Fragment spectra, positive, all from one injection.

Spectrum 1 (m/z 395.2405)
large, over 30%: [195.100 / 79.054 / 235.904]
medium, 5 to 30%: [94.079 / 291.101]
Composition C20H36NaO6+; not identified further. Elutes at 8.3 min.

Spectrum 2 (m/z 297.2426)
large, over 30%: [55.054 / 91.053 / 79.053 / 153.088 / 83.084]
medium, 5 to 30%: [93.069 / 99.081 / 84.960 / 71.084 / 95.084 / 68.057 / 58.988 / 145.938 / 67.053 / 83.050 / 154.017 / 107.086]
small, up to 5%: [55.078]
Composition C18H33O3+; not identified further. Elutes at 8.4 min.

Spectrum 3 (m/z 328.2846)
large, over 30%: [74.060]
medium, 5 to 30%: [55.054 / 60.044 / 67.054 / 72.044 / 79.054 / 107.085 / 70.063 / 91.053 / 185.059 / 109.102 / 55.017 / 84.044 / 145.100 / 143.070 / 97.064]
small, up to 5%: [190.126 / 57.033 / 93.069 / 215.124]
Composition C19H38NO3+; not identified further. Elutes at 8.4 min.

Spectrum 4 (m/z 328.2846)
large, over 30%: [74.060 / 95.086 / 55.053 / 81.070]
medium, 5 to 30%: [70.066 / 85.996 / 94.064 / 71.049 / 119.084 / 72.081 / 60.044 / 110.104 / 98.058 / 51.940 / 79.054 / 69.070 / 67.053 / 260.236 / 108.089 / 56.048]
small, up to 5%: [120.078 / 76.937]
Composition C19H38NO3+; not identified further. Elutes at 8.4 min.

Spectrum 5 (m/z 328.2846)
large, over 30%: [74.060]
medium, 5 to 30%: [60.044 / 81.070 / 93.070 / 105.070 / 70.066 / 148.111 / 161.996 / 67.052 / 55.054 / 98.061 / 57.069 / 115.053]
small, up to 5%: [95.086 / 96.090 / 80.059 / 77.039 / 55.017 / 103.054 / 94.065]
Composition C19H38NO3+; not identified further. Elutes at 8.4 min.

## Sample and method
Organism or sample type: Austrobuxus carunculatus
Study design: Ethyl acetate extract of Austrobuxus carunculatus fruit was analysed by data-dependent LC-MS/MS in positive ionisation mode for natural product profiling. No comparison groups are defined.
Preparation in this study: Fruit extracted with ethyl acetate; Agilent 6540 Q-TOF LC-MS/MS, DDA, positive ionisation.
Sample: extract: ethyl acetate; method: Agilent 6540 Q-TOF, DDA, positive mode; material: fruit
Project: Austrobuxus carunculatus submission
